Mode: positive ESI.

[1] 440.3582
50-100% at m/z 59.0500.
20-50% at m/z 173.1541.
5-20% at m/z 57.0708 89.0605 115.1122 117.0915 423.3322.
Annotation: C22H50NO7+; most likely C22H46O7 as [M+NH4]+. No structure assigned. Estimated probability 0.95. Eluted at 3.0 min.
Peaks: 57.0708 C4H9+; 59.0500 C3H7O+; 89.0605 C4H9O2+; 115.1122 C7H15O+; 117.0915 C6H13O2+; 173.1541 C10H21O2+
Structure candidates for C22H46O7 [M+NH4]+, most likely first: CCCCOCC(C)OCC(C)OCC(C)OCC(C)OCC(C)OCC(C)O (0.29); CCCCOC(C)COC(C)COC(C)COC(C)COC(C)COC(C)CO (0.18); CC(C)COC(C)COC(C)COC(C)COC(C)COC(C)COC(C)CO (0.04); none of these (0.49)

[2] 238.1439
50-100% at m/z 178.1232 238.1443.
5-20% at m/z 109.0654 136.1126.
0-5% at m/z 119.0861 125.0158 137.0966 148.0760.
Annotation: C13H20NO3+; most likely C13H19NO3 as [M+H]+. No structure assigned. Likely class: Azoles. Estimated probability 0.88. Eluted at 2.7 min.
Peaks: 109.0654 C7H9O+; 136.1126 C9H14N+; 137.0966 C9H13O+; 178.1232 C11H16NO+ (C2H4O2 lost); 238.1443 C13H20NO3+ precursor

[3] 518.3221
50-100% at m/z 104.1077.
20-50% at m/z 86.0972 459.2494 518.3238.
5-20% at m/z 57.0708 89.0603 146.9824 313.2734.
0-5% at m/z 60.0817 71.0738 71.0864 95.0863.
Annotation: LPC 16:0, C24H50NO7P, [M+Na]+ (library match). (lysophosphatidylcholine). Eluted at 2.9 min.
Peaks: 57.0708 C4H9+; 60.0817 C3H10N+; 71.0864 C5H11+; 86.0972 C5H12N+; 95.0863 C7H11+; 104.1077 C5H14NO+; 146.9824 C2H5NaO4P+; 459.2494 C21H41NaO7P+ (C3H9N lost); 518.3238 C24H50NNaO7P+ precursor

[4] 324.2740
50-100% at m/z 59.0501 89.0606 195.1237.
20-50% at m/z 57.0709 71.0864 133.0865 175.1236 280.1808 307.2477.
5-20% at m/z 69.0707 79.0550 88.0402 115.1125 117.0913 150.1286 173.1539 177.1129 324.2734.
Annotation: C16H38NO5+; most likely C16H34O5 as [M+NH4]+. No structure assigned. Likely class: Organooxygen compounds. Estimated probability 0.94. Eluted at 2.8 min.
Peaks: 57.0709 C4H9+; 59.0501 C3H7O+; 69.0707 C5H9+; 71.0864 C5H11+; 79.0550 C6H7+; 89.0606 C4H9O2+; 115.1125 C7H15O+; 117.0913 C6H13O2+; 133.0865 C6H13O3+; 150.1286 C10H16N+; 173.1539 C10H21O2+; 177.1129 C8H17O4+; 195.1237 C8H19O5+; 324.2734 C16H38NO5+ precursor
Structure candidates for C16H34O5 [M+NH4]+, most likely first: CCCCCCCCOCCOCCOCCOCCO (0.39); none of these (0.61)

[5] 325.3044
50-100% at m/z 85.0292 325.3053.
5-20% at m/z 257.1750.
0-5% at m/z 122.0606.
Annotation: Not annotated. Eluted at 2.7 min.

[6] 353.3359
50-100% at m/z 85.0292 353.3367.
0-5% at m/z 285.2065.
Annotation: Unassigned. Eluted at 2.7 min.

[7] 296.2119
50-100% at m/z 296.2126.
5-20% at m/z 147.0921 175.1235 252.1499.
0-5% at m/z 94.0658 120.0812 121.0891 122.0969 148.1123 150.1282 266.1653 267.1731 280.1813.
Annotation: C19H26N3+; most likely C19H25N3 as [M+H]+. No structure assigned. Estimated probability 1.00. Eluted at 2.6 min.
Peaks: 94.0658 C6H8N+; 120.0812 C8H10N+; 122.0969 C8H12N+; 147.0921 C9H11N2+; 148.1123 C10H14N+; 150.1282 C10H16N+; 175.1235 C11H15N2+; 296.2126 C19H26N3+ precursor
Structure candidates for C19H25N3 [M+H]+, most likely first: CCNc1ccc(C(=N)c2ccc(N(CC)CC)cc2)cc1 (in silico) (0.17); CCN(CC)c1ccc(C(=N)c2ccc(N(C)C)cc2)cc1 (0.11); none of these (0.72)

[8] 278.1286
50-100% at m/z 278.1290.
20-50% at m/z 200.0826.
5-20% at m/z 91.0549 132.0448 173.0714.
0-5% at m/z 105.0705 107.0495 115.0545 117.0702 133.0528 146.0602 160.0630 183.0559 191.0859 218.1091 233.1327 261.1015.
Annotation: Composition C17H16N3O+; not identified further. Likely class: Phenols. Estimated probability 1.00. Eluted at 2.6 min.
Peaks: 91.0549 C7H7+; 105.0705 C8H9+; 107.0495 C7H7O+; 115.0545 C9H7+; 117.0702 C9H9+; 132.0448 C8H6NO+; 133.0528 C8H7NO+•; 146.0602 C9H8NO+; 173.0714 C10H9N2O+; 191.0859 C15H11+ (C2H5N3O lost); 200.0826 C11H10N3O+ (C6H6 lost); 278.1290 C17H16N3O+ precursor

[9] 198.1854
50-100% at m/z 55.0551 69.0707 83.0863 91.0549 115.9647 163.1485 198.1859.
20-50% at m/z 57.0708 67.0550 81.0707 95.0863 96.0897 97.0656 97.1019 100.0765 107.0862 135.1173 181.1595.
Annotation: Composition C12H24NO+; not identified further. Likely class: Fatty Acyls. Estimated probability 1.00. Eluted at 2.6 min.
Peaks: 55.0551 C4H7+; 57.0708 C4H9+; 67.0550 C5H7+; 69.0707 C5H9+; 81.0707 C6H9+; 83.0863 C6H11+; 91.0549 C7H7+; 95.0863 C7H11+; 97.0656 C6H9O+; 97.1019 C7H13+; 100.0765 C5H10NO+ (C7H14 lost); 107.0862 C8H11+ (C4H13NO lost); 135.1173 C10H15+ (C2H9NO lost); 163.1485 C12H19+ (H2O + NH3 lost); 181.1595 C12H21O+ (NH3 lost); 198.1859 C12H24NO+ precursor
Structure candidates for C12H25NO2 [M+H-H2O]+, most likely first: 3-hydroxydodecanamide, CCCCCCCCCC(O)CC(N)=O (0.07); CCCCCCC(O)CCCCC(N)=O (in silico) (0.03); none of these (0.90)

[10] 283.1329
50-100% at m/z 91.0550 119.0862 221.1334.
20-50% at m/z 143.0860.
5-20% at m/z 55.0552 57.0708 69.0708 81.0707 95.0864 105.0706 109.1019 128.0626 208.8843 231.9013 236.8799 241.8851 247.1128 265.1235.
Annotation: Composition C18H19O3+; not identified further. Estimated probability 1.00. Eluted at 2.8 min.
Peaks: 55.0552 C4H7+; 57.0708 C4H9+; 69.0708 C5H9+; 81.0707 C6H9+; 91.0550 C7H7+; 95.0864 C7H11+; 105.0706 C8H9+; 109.1019 C8H13+; 119.0862 C9H11+; 143.0860 C11H11+; 221.1334 C17H17+ (CH2O3 lost); 247.1128 C18H15O+ (2 H2O lost); 265.1235 C18H17O2+ (H2O lost)

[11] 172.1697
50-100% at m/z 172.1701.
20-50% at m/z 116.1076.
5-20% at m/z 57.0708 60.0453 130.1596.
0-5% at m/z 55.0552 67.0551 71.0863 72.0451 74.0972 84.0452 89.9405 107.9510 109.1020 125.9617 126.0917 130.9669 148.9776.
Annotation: C10H22NO+; most likely C10H21NO as [M+H]+. No structure assigned. Estimated probability 0.96. Eluted at 2.8 min.
Peaks: 57.0708 C4H9+; 60.0453 C2H6NO+; 67.0551 C5H7+; 72.0451 C3H6NO+; 74.0972 C4H12N+ (C6H10O lost); 109.1020 C8H13+ (C2H9NO lost); 116.1076 C6H14NO+ (C4H8 lost); 130.1596 C8H20N+ (C2H2O lost); 172.1701 C10H22NO+ precursor

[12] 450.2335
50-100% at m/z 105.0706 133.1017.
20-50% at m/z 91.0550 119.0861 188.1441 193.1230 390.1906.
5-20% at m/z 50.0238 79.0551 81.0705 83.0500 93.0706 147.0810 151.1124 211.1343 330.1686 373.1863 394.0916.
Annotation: Composition C20H36NO10+; not identified further. Estimated probability 0.98. Eluted at 2.8 min.
Peaks: 79.0551 C6H7+; 81.0705 C6H9+; 83.0500 C5H7O+; 91.0550 C7H7+; 93.0706 C7H9+; 105.0706 C8H9+; 119.0861 C9H11+; 133.1017 C10H13+; 147.0810 C10H11O+; 151.1124 C10H15O+; 188.1441 C13H18N+; 193.1230 C12H17O2+; 211.1343 C12H19O3+; 390.1906 C18H30O9+•

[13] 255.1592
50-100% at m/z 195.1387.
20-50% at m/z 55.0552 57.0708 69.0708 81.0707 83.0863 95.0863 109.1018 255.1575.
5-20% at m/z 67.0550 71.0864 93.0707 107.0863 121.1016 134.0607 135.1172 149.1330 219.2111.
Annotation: Composition C14H23O4+; not identified further. Estimated probability 0.94. Eluted at 2.8 min.
Peaks: 55.0552 C4H7+; 57.0708 C4H9+; 67.0550 C5H7+; 69.0708 C5H9+; 71.0864 C5H11+; 81.0707 C6H9+; 83.0863 C6H11+; 93.0707 C7H9+; 95.0863 C7H11+; 107.0863 C8H11+; 109.1018 C8H13+; 121.1016 C9H13+; 135.1172 C10H15+; 149.1330 C11H17+; 195.1387 C12H19O2+ (C2H4O2 lost)

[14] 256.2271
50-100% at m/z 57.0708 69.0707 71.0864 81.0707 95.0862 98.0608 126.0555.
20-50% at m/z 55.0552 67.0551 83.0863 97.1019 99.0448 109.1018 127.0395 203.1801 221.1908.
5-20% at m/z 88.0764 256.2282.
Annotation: Composition C15H30NO2+; not identified further. Estimated probability 0.99. Eluted at 2.8 min.
Peaks: 55.0552 C4H7+; 57.0708 C4H9+; 67.0551 C5H7+; 69.0707 C5H9+; 71.0864 C5H11+; 81.0707 C6H9+; 83.0863 C6H11+; 88.0764 C4H10NO+; 95.0862 C7H11+; 97.1019 C7H13+; 98.0608 C5H8NO+; 99.0448 C5H7O2+; 109.1018 C8H13+; 203.1801 C15H23+ (2 H2O + NH3 lost); 221.1908 C15H25O+ (H2O + NH3 lost); 256.2282 C15H30NO2+ precursor

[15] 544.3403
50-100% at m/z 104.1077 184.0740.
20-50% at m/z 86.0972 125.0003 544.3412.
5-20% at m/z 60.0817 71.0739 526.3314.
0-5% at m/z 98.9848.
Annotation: Level 3: LPC 20:4 | C28H50NO7P | [M+H]+. Eluted at 2.9 min.
Peaks: 60.0817 C3H10N+; 86.0972 C5H12N+; 104.1077 C5H14NO+; 125.0003 C2H6O4P+; 184.0740 C5H15NO4P+; 526.3314 C28H49NO6P+ (H2O lost); 544.3412 C28H51NO7P+ precursor

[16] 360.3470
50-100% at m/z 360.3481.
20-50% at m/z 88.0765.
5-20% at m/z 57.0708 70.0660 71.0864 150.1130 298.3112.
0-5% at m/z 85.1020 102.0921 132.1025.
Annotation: C21H46NO3+; most likely C21H45NO3 as [M+H]+. No structure assigned. Likely class: Organonitrogen compounds. Estimated probability 0.98. Eluted at 2.8 min.
Peaks: 57.0708 C4H9+; 70.0660 C4H8N+; 71.0864 C5H11+; 85.1020 C6H13+; 88.0765 C4H10NO+; 102.0921 C5H12NO+; 132.1025 C6H14NO2+; 150.1130 C6H16NO3+; 360.3481 C21H46NO3+ precursor
Structure candidates for C21H45NO3 [M+H]+, most likely first: CCCCCCCCCCCCCCCN(CCO)CCOCCO (in silico) (0.22); none of these (0.78)

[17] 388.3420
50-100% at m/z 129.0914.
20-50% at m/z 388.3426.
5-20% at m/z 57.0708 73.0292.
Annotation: Composition C22H46NO4+; not identified further. Estimated probability 0.93. Eluted at 2.9 min.
Peaks: 57.0708 C4H9+; 73.0292 C3H5O2+; 129.0914 C7H13O2+; 388.3426 C22H46NO4+ precursor

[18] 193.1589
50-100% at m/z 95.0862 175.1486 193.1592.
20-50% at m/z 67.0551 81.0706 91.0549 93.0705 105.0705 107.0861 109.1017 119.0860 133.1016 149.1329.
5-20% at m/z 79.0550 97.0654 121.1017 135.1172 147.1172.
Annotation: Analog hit: 12-Hydroxy lauric acid | O=C(O)CCCCCCCCCCCO | [M+H-2H2O]+ | delta +12.0000 | +C. That gives C13H21O+. Eluted at 2.7 min.
Peaks: 67.0551 C5H7+; 79.0550 C6H7+; 81.0706 C6H9+; 91.0549 C7H7+; 93.0705 C7H9+; 95.0862 C7H11+ (C6H10O lost); 97.0654 C6H9O+ (C7H12 lost); 105.0705 C8H9+ (C5H12O lost); 107.0861 C8H11+ (C5H10O lost); 109.1017 C8H13+ (C5H8O lost); 119.0860 C9H11+ (C4H10O lost); 121.1017 C9H13+ (C4H8O lost); 133.1016 C10H13+ (C3H8O lost); 135.1172 C10H15+ (C3H6O lost); 147.1172 C11H15+ (C2H6O lost); 149.1329 C11H17+ (C2H4O lost); 175.1486 C13H19+ (H2O lost); 193.1592 C13H21O+ precursor

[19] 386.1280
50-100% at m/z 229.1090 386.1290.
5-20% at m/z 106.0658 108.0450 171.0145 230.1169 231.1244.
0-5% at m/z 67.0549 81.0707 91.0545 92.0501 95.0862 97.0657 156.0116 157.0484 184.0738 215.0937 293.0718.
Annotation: C18H20N5O3S+; most likely C18H19N5O3S as [M+H]+. No structure assigned. Estimated probability 0.96. Eluted at 2.8 min.
Peaks: 67.0549 C5H7+; 81.0707 C6H9+; 91.0545 C7H7+; 92.0501 C6H6N+; 95.0862 C7H11+; 97.0657 C6H9O+; 106.0658 C7H8N+; 108.0450 C6H6NO+; 156.0116 C6H6NO2S+; 184.0738 C7H10N3O3+; 215.0937 C11H11N4O+; 229.1090 C12H13N4O+; 230.1169 C12H14N4O+•; 293.0718 C12H13N4O3S+ (C6H7N lost); 386.1290 C18H20N5O3S+ precursor
Structure candidates for C18H19N5O3S [M+H]+, most likely first: COc1cc(NS(=O)(=O)c2ccc(N)cc2)nc(N(C)c2ccccc2)n1 (in silico) (0.10); none of these (0.90)

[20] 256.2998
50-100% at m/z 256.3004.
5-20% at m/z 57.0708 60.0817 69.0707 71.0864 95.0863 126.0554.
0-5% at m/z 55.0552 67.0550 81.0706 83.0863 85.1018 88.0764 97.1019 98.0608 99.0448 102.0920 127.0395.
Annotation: Composition C17H38N+; not identified further. Estimated probability 0.99. Eluted at 2.9 min.
Peaks: 55.0552 C4H7+; 57.0708 C4H9+; 69.0707 C5H9+; 71.0864 C5H11+; 83.0863 C6H11+; 85.1018 C6H13+; 97.1019 C7H13+; 256.3004 C17H38N+ precursor

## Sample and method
Sample origin: Mus musculus
Mass spectrometer: Q Exactive Plus
This injection: treatment: influenza A virus infection; health: influenza; extract: methanol-water then dichloromethane-methanol; method: C8 reverse phase, positive polarity, ddMS2, Q Exactive Plus; latitude and longitude as deposited: 35.19 N, 97.44 W; material: lung tissue
Data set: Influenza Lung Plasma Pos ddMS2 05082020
